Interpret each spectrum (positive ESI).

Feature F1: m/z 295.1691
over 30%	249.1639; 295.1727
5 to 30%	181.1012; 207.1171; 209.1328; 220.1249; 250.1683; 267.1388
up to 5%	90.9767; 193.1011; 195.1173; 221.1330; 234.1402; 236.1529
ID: No annotation. Retention time: 2.9 min.

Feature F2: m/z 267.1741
over 30%	249.1647 [C19H21+ loss of H2O]; 267.1746 [C19H23O+ (precursor)]
5 to 30%	207.1166 [C16H15+ loss of C3H8O]; 220.1249 [C17H16+•]; 221.1328 [C17H17+ loss of C2H6O]; 234.1401 [C18H18+•]
up to 5%	91.9140; 193.1007 [C15H13+ loss of C4H10O]; 205.1019 [C16H13+ loss of C3H10O]; 208.1246 [C16H16+•]; 209.1326 [C16H17+ loss of C3H6O]; 219.1177 [C17H15+ loss of C2H8O]; 225.8888; 249.1115; 250.1675
ID: Composition C19H23O+; not identified further. Retention time: 2.9 min.

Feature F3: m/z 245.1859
over 30%	72.0811 [C4H10N+]; 86.0967 [C5H12N+]; 146.1179 [C7H16NO2+ loss of C5H9NO]
5 to 30%	209.1285; 227.1406
up to 5%	55.0547 [C4H7+]; 64.8899; 68.9230; 142.9894
ID: Ion C12H25N2O3+, likely [M+H]+ of C12H24N2O3; structure open. Likely class: Carboxylic acids and derivatives. Retention time: 2.7 min.

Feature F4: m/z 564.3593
over 30%	89.0599 [C4H9O2+]; 133.0861 [C6H13O3+]
5 to 30%	87.0442 [C4H7O2+]; 177.1127 [C8H17O4+]
ID: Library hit: dodecaethylene glycol; C24H50O13; [M+NH4]+; OCCOCCOCCOCCOCCOCCOCCOCCOCCOCCOCCOCCO. Retention time: 3.0 min.

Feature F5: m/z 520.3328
over 30%	89.0599 [C4H9O2+]; 133.0860 [C6H13O3+]
5 to 30%	87.0442 [C4H7O2+]; 177.1123 [C8H17O4+]
ID: Putatively undecaethylene glycol (C22H46O12, [M+NH4]+): OCCOCCOCCOCCOCCOCCOCCOCCOCCOCCOCCO. Retention time: 2.9 min.

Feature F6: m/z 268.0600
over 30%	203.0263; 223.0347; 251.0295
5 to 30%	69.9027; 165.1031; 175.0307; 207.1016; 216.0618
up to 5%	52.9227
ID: Not annotated. Retention time: 2.9 min.

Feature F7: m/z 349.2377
over 30%	91.0546 [C7H7+]; 349.2393 [C21H33O4+ (precursor)]
5 to 30%	58.0656; 81.0705 [C6H9+]; 93.0700 [C7H9+]; 95.0860 [C7H11+]; 98.0954; 107.0856 [C8H11+]; 123.0804 [C8H11O+]; 128.0653; 145.1014 [C11H13+]; 189.1286 [C13H17O+]; 195.1170; 258.2061; 278.8474; 281.2235; 313.2163 [C21H29O2+ loss of 2 H2O]
ID: Composition C21H33O4+; not identified further. Retention time: 2.9 min.
Possible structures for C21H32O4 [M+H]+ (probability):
  0.05 C=C1C(=O)C23C(O)CC4C(C)(C)CCC(O)C4(CO)C2CCC1C3C
  0.04 C=C1C(=O)C23C(O)CC4C(C)(CC)CCC(O)C4(C)C2CCC1C3O
  0.03 C=C1C(=O)C23C(O)CC4C(C)(CC)CCCC4(CO)C2CCC1C3O
  0.88 other

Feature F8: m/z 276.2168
over 30%	258.2068 [C14H28NO3+ loss of H2O]; 276.2169 [C14H30NO4+ (precursor)]
5 to 30%	81.0704 [C6H9+]; 100.0762 [C5H10NO+]; 101.0600 [C5H9O2+]; 141.1280 [C9H17O+]; 174.1127 [C8H16NO3+]
up to 5%	55.0550 [C4H7+]; 69.0706 [C5H9+]; 118.0869 [C5H12NO2+]; 123.1173 [C9H15+]; 138.0921 [C8H12NO+]; 158.1548 [C9H20NO+]; 240.1962 [C14H26NO2+ loss of 2 H2O]; 253.0367; 253.8812
ID: Ion C14H30NO4+, likely [M+H]+ of C14H29NO4; structure open. Retention time: 2.7 min.

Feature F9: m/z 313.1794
over 30%	249.1640 [C19H21+ loss of CH2O2 + H2O]; 267.1744 [C19H23O+ loss of CH2O2]; 313.1798 [C20H25O3+ (precursor)]
5 to 30%	111.0441 [C6H7O2+]; 120.0815; 125.0606 [C7H9O2+]; 145.1018 [C11H13+]; 183.1177 [C14H15+]; 189.1275 [C13H17O+]; 192.9113; 207.1171 [C16H15+]; 209.1331 [C16H17+]; 221.1333 [C17H17+ loss of C3H8O3]; 248.9004; 250.1673; 266.9131; 277.1601 [C20H21O+ loss of 2 H2O]; 295.1700 [C20H23O2+ loss of H2O]
ID: Formula only (level 4): ion C20H25O3+; adduct uncertain. Retention time: 2.9 min.

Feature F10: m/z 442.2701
over 30%	72.0811 [C4H10N+]; 206.1179 [C12H16NO2+]; 442.2706 [C25H36N3O4+ (precursor)]
5 to 30%	107.0493 [C7H7O+]; 149.0602 [C9H9O2+]; 205.1343 [C12H17N2O+]; 276.2076 [C16H26N3O+]; 277.1931; 294.2181 [C16H28N3O2+]
up to 5%	220.1341
ID: Ion C25H36N3O4+, likely [M+H]+ of C25H35N3O4; structure open. Retention time: 2.8 min.
Possible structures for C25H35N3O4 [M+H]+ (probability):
  0.17 NCCCCN(CCCNC(=O)CCc1ccc(O)cc1)C(=O)CCc1ccc(O)cc1 (in silico)
  0.03 O=C(CCc1ccc(O)cc1)NCCCCNCCCNC(=O)CCc1ccc(O)cc1 (in silico)
  0.80 other

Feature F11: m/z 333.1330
over 30%	123.0441 [C7H7O2+]; 149.0599 [C9H9O2+]; 187.0755 [C12H11O2+]; 279.1017 [C18H15O3+ loss of 3 H2O]; 297.1121 [C18H17O4+ loss of 2 H2O]
5 to 30%	145.0648 [C10H9O+]; 161.0601 [C10H9O2+]; 179.0701 [C10H11O3+]; 205.0867 [C12H13O3+]; 237.0917 [C16H13O2+ loss of C2H8O4]; 251.1066 [C17H15O2+ loss of CH6O4]; 255.1020 [C16H15O3+ loss of C2H6O3]
up to 5%	150.0631; 173.1292; 227.1073 [C15H15O2+]; 280.1046; 298.1148
ID: Composition C18H21O6+; not identified further. Retention time: 2.7 min.

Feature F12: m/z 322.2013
over 30%	91.0543 [C7H7+]; 230.1748 [C12H24NO3+ loss of C6H4O]; 322.2016 [C18H28NO4+ (precursor)]
5 to 30%	58.0657 [C3H8N+]; 91.9101; 101.0602 [C5H9O2+]; 164.0707 [C9H10NO2+]; 204.1387 [C13H18NO+]; 214.1811 [C12H24NO2+]; 222.1488 [C13H20NO2+]
up to 5%	55.0548; 76.9587; 92.0580; 97.0318; 105.0691; 196.0968 [C10H14NO3+]; 251.8255; 313.2095
ID: Composition C18H28NO4+; not identified further. Retention time: 2.8 min.

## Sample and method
Sample origin: Rattus norvegicus
Mass spectrometer: Q Exactive
Preparation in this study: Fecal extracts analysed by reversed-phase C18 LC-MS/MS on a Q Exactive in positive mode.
Sample metadata: setting: normal light-dark cycle; treatment: control diet; material: feces
Study: ONR Primary - Rat - fecal
